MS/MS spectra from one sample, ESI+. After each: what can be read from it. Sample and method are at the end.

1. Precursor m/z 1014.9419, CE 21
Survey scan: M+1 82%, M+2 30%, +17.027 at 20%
265.2522:6[C18H33O+] 603.5338:28[C39H71O4+] 604.5367:47 605.5466:6 632.5662:6 688.6299:6 713.6469:5 714.6455:6 715.6593:42[C47H87O4+] 716.6624:100 742.6780:6 744.6931:6 1014.9458:9[C65H124NO6+ precursor]
Level 3: TG 62:3 | C65H120O6 | [M+NH4]+. Only the total of carbons and double bonds is known. Elutes at 836 s.

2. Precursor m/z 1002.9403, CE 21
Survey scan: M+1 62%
105.9590:5 201.2035:4 405.0899:4 577.5156:9 591.5361:9[C38H71O4+] 605.5496:12[C39H73O4+] 689.6478:11 701.6451:14[C46H85O4+] 703.6608:33[C46H87O4+] 715.6587:7[C47H87O4+] 729.6768:19[C48H89O4+] 937.0764:5 1002.9420:100[C64H124NO6+ precursor]
Level 3: TG 61:2 | C64H120O6 | [M+NH4]+. Elutes at 842 s.

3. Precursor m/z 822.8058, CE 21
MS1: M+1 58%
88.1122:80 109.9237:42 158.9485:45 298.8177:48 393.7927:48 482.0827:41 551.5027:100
Unassigned. Elutes at 848 s.

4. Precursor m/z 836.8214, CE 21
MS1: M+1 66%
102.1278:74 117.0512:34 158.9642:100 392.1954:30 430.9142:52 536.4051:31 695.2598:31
Unknown. Elutes at 848 s.

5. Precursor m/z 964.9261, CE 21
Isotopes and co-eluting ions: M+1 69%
551.5032:44[C35H67O4+] 579.5335:19[C37H71O4+] 663.6271:28[C43H83O4+] 691.6595:83[C45H87O4+] 692.6622:7 719.6903:4[C47H91O4+] 964.9260:100[C61H122NO6+ precursor]
Lipid: TG 58:0 (C61H118O6, [M+NH4]+). Only the total of carbons and double bonds is known. Elutes at 848 s.

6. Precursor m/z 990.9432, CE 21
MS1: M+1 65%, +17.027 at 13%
109.1010:3[C8H13+] 377.3780:2[C26H49O+] 551.5032:9[C35H67O4+] 577.5184:12[C37H69O4+] 579.5341:27[C37H71O4+] 580.5380:2 605.5502:7[C39H73O4+] 607.5664:2[C39H75O4+] 689.6437:31[C45H85O4+] 690.6478:3 691.6597:13[C45H87O4+] 717.6744:44[C47H89O4+] 718.6762:4 990.9413:100[C63H124NO6+ precursor]
[M+NH4]+ of TG 60:1, C63H120O6 (rule-based lipid annotation). Elutes at 848 s.

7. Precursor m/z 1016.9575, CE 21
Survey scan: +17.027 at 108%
109.1012:3[C8H13+] 377.3776:3[C26H49O+] 549.4888:2 577.5190:18[C37H69O4+] 603.5344:3[C39H71O4+] 605.5495:29[C39H73O4+] 633.5803:2[C41H77O4+] 689.6437:8[C45H85O4+] 715.6586:22[C47H87O4+] 716.6670:2 717.6744:41[C47H89O4+] 718.6756:2 743.6901:16[C49H91O4+] 1016.9575:100[C65H126NO6+ precursor]
Lipid: TG 62:2 (C65H122O6, [M+NH4]+). Elutes at 851 s.

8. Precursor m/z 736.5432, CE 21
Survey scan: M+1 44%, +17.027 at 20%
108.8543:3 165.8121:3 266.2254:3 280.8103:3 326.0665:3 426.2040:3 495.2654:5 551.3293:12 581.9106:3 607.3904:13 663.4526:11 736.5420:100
Unassigned. Elutes at 857 s.

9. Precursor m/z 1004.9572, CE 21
121.1384:10 605.5521:19 616.4542:12 703.6619:25 705.6766:15[C46H89O4+] 721.5930:12 731.6892:32[C48H91O4+] 939.4230:13 1004.9562:100[C64H126NO6+ precursor]
triacylglycerol; TG 61:1; C64H122O6; [M+NH4]+. Elutes at 861 s.

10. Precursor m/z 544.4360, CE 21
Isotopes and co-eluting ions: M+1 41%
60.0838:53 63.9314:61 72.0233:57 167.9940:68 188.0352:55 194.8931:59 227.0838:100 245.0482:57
Unknown. Elutes at 865 s.

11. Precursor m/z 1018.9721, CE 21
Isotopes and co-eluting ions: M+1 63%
109.1010:2[C8H13+] 551.5020:5 577.5179:6[C37H69O4+] 579.5344:8[C37H71O4+] 605.5501:29[C39H73O4+] 607.5682:5 633.5828:3[C41H77O4+] 689.6448:5[C45H85O4+] 691.6583:8[C45H87O4+] 717.6757:39[C47H89O4+] 718.6799:2 719.6912:25[C47H91O4+] 745.7051:25[C49H93O4+] 1018.9736:100[C65H128NO6+ precursor]
triacylglycerol; TG 62:1; C65H124O6; [M+NH4]+. Elutes at 871 s.

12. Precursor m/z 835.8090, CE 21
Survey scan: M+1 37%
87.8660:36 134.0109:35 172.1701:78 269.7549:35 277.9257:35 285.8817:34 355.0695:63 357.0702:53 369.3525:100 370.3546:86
No confident match or formula. Elutes at 877 s.

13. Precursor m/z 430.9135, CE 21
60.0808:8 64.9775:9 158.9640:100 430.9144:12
Unassigned. Elutes at 884 s.

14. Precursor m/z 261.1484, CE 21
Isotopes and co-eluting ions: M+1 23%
127.0186:56 149.0232:100[C8H5O3+ loss of C8H16] 202.0663:71
Ion formula C16H21O3+; adduct and structure open. Estimated probability 0.92. Elutes at 885 s.
Possible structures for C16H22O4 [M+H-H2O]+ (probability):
- Dibutyl phthalate, CCCCOC(=O)c1ccccc1C(=O)OCCCC: 0.30
- something else: 0.70

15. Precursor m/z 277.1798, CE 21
180.9709:9 207.7915:8 221.1177:20[C13H17O3+ loss of C4H8] 227.1546:8 235.1692:49[C15H23O2+ loss of C2H2O] 258.8956:8 277.1795:100[C17H25O3+ precursor]
Ion formula C17H25O3+; adduct and structure open. Estimated probability 0.99. Elutes at 889 s.

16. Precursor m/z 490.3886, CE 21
52.9401:17 64.9775:18 81.9401:16 82.9450:16 98.1312:17 100.1122:59[C6H14N+] 102.1275:29[C6H16N+] 197.1269:16 203.0850:100[C16H11+] 299.7909:15 354.8925:17 378.1918:21
Ion formula C30H52NO4+; adduct and structure open. Estimated probability 0.92. Elutes at 907 s.

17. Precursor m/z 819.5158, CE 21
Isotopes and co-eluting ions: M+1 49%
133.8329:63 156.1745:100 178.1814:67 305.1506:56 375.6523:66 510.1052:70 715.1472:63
Unassigned. Elutes at 916 s.

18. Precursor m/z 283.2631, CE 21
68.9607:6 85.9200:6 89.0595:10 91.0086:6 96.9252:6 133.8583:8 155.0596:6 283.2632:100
Unknown. Elutes at 918 s.

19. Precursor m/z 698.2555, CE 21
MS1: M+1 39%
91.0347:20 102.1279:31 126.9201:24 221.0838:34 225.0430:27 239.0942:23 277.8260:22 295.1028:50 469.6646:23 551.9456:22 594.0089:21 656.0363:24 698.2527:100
No confident match or formula. Elutes at 933 s.

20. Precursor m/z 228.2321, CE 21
168.1745:16[C11H22N+ loss of C3H8O] 187.8642:2 198.8162:3 228.2321:100[C14H30NO+ precursor]
Ion formula C14H30NO+; adduct and structure open. Estimated probability 0.93. Elutes at 942 s.

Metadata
Organism: Homo sapiens; human cytomegalovirus
Acquired on: Thermo Orbitrap Exploris 240
Preparation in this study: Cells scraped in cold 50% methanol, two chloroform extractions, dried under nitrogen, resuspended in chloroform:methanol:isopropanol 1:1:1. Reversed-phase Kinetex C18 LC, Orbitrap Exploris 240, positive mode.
Time: 72 hours post infection
Strain: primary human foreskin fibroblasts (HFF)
Material: cultured primary fibroblast cells
Treatment: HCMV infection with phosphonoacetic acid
Method: positive mode, reversed phase C18
Dose: 100 ug/mL
Title: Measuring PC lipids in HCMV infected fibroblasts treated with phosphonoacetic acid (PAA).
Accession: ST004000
